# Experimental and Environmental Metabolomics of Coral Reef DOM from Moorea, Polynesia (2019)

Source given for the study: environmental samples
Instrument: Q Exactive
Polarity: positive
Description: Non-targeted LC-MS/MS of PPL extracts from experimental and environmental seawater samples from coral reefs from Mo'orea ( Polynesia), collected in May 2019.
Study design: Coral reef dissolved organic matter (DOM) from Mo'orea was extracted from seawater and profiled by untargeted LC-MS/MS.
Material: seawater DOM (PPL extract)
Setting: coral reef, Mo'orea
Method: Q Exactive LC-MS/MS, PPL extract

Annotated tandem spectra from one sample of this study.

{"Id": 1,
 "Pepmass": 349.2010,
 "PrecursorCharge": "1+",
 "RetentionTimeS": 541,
 "ms2": [[349.201, 100, "C20H29O5+ (precursor)"], [331.191, 71, "C20H27O4+ loss of H2O"], [317.259, 29], [313.180, 40, "C20H25O3+ loss of 2 H2O"], [285.185, 47, "C19H25O2+ loss of CH2O2 + H2O"], [275.164, 29, "C17H23O3+ loss of C3H6O2"], [257.154, 66, "C17H21O2+ loss of C3H8O3"], [219.102, 33, "C13H15O3+ loss of C7H14O2"], [211.148, 30, "C16H19+ loss of C4H10O5"], [193.086, 31, "C11H13O3+ loss of C9H16O2"], [121.101, 29, "C9H13+"], [109.101, 29, "C8H13+"], [107.086, 34, "C8H11+"], [95.086, 31, "C7H11+"]]}
Interpretation: Ion C20H29O5+, likely [M+H]+ of C20H28O5; structure open. Confidence 0.77.

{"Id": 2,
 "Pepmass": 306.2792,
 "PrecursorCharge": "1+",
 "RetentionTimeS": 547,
 "ms2": [[306.279, 100, "C20H36NO+ (precursor)"], [289.181, 1], [271.170, 1], [261.222, 4, "C18H29O+ loss of C2H7N"], [247.206, 1, "C17H27O+ loss of C3H9N"], [180.138, 14, "C11H18NO+ loss of C9H18"], [177.128, 1, "C12H17O+ loss of C8H19N"], [163.112, 1, "C11H15O+ loss of C9H21N"], [135.081, 5, "C9H11O+ loss of C11H25N"], [129.091, 3], [127.148, 1, "C9H19+ loss of C11H17NO"], [109.101, 1], [95.086, 1, "C7H11+"], [85.101, 16, "C6H13+"]]}
Interpretation: Ion C20H36NO+, likely [M+H]+ of C20H35NO; structure open. Likely class: Benzene and substituted derivatives. Confidence 0.80.

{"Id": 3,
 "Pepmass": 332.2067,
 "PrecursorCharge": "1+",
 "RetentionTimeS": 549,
 "ms2": [[315.181, 28, "C16H27O6+ loss of NH3"], [201.112, 100, "C10H17O4+ loss of C6H13NO2"], [183.102, 13, "C10H15O3+ loss of C6H15NO3"], [169.122, 5, "C10H17O2+ loss of C6H13NO4"], [156.066, 7, "C7H10NO3+ loss of C9H20O3"], [147.065, 15, "C6H11O4+ loss of C10H19NO2"], [129.055, 31, "C6H9O3+"], [115.075, 83, "C6H11O2+"], [111.044, 30, "C6H7O2+"], [101.060, 16, "C5H9O2+"], [97.065, 5, "C6H9O+"], [83.049, 3]]}
Interpretation: Ion C16H30NO6+, likely [M+NH4]+ of C16H26O6; structure open. Confidence 0.99.

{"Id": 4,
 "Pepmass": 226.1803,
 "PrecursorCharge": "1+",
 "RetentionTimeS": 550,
 "ms2": [[226.181, 100, "C13H24NO2+ (precursor)"], [208.170, 16, "C13H22NO+ loss of H2O"], [181.159, 12, "C12H21O+ loss of CH3NO"], [180.175, 78, "C12H22N+ loss of CH2O2"], [173.133, 12, "C13H17+ loss of 2 H2O + NH3"], [163.148, 36, "C12H19+ loss of CH5NO2"], [121.101, 18, "C9H13+ loss of C4H11NO2"], [107.086, 19, "C8H11+ loss of C5H13NO2"], [97.101, 16, "C7H13+ loss of C6H11NO2"], [95.086, 22, "C7H11+ loss of C6H13NO2"], [93.070, 10, "C7H9+ loss of C6H15NO2"], [91.054, 18, "C7H7+ loss of C6H17NO2"], [83.086, 22, "C6H11+ loss of C7H13NO2"], [81.070, 27, "C6H9+ loss of C7H15NO2"]]}
Interpretation: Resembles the [M+H-H2O]+ spectrum of Brassylic acid (O=C(O)CCCCCCCCCCCC(=O)O, m/z 227.1642); the precursor differs by +HN -O. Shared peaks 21, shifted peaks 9. Ion formula C13H24NO2+. Most simply O replaced by NH (such as acid to amide), position undetermined. Treat the relationship as a lead only.

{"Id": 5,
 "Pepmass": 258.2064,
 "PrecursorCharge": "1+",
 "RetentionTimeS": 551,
 "ms2": [[226.180, 100, "C13H24NO2+ loss of CH4O"], [208.170, 11, "C13H22NO+ loss of CH6O2"], [198.185, 4, "C12H24NO+ loss of C2H4O2"], [181.159, 10, "C12H21O+ loss of C2H7NO2"], [180.175, 24, "C12H22N+ loss of C2H6O3"], [173.133, 7, "C13H17+ loss of CH11NO3"], [163.148, 20, "C12H19+ loss of C2H9NO3"], [121.101, 6, "C9H13+ loss of C5H15NO3"], [107.086, 7, "C8H11+ loss of C6H17NO3"], [97.101, 5, "C7H13+ loss of C7H15NO3"], [95.086, 7, "C7H11+ loss of C7H17NO3"], [93.070, 4], [83.086, 6, "C6H11+ loss of C8H17NO3"], [81.070, 9, "C6H9+ loss of C8H19NO3"]]}
Interpretation: Ion formula C14H28NO3+; adduct and structure open. Likely class: Fatty Acyls. Confidence 1.00.

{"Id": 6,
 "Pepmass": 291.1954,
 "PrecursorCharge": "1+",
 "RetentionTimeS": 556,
 "ms2": [[291.195, 68, "C18H27O3+ (precursor)"], [273.185, 100, "C18H25O2+ loss of H2O"], [255.175, 15, "C18H23O+ loss of 2 H2O"], [231.174, 29, "C16H23O+ loss of C2H4O2"], [231.139, 8, "C15H19O2+ loss of C3H8O"], [229.159, 14, "C16H21O+ loss of C2H6O2"], [213.164, 11, "C16H21+ loss of C2H6O3"], [211.148, 7, "C16H19+ loss of C2H8O3"], [203.143, 10, "C14H19O+ loss of C4H8O2"], [175.112, 14, "C12H15O+ loss of C6H12O2"], [171.117, 10, "C13H15+ loss of C5H12O3"], [133.101, 10, "C10H13+ loss of C8H14O3"], [119.086, 8, "C9H11+ loss of C9H16O3"], [107.086, 7, "C8H11+ loss of C10H16O3"]]}
Interpretation: Ion C18H27O3+, likely [M+H]+ of C18H26O3; structure open. Confidence 0.97.

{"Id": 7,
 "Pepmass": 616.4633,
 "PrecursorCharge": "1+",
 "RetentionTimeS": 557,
 "ms2": [[488.360, 10], [291.218, 3], [233.175, 19, "C12H25O4+"], [175.133, 41, "C9H19O3+"], [133.086, 3], [117.091, 100, "C6H13O2+"], [115.075, 22, "C6H11O2+"], [101.096, 4, "C6H13O+"], [99.081, 6, "C6H11O+"], [97.065, 5, "C6H9O+"], [81.070, 4]]}
Interpretation: PPG (10), CC(O)COC(C)COC(C)COC(C)COC(C)COC(C)COC(C)COC(C)COC(C)COC(C)CO or a close isomer (C30H62O11, [M+NH4]+). Likely class: Organooxygen compounds. Confidence 0.92.
Candidates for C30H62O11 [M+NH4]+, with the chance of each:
- PPG (10), CC(O)COC(C)COC(C)COC(C)COC(C)COC(C)COC(C)COC(C)COC(C)COC(C)CO 0.47
- CC(O)COC(C)COC(C)COC(C)COC(C)COCC(C)OCC(C)OCC(C)OCC(C)OCC(C)O 0.10
- something else 0.43

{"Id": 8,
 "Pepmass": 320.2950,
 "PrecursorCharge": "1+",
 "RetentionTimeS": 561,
 "ms2": [[320.295, 100, "C21H38NO+ (precursor)"], [303.159, 1], [285.185, 1], [285.149, 1], [261.222, 3, "C18H29O+ loss of C3H9N"], [247.206, 1, "C17H27O+ loss of C4H11N"], [194.154, 7, "C12H20NO+ loss of C9H18"], [191.143, 1, "C13H19O+ loss of C8H19N"], [177.127, 1, "C12H17O+ loss of C9H21N"], [135.080, 3, "C9H11O+ loss of C12H27N"], [127.148, 1, "C9H19+ loss of C12H19NO"], [113.060, 1], [85.101, 17, "C6H13+"]]}
Interpretation: Ion formula C21H38NO+; adduct and structure open. Likely class: Benzene and substituted derivatives. Confidence 0.98.
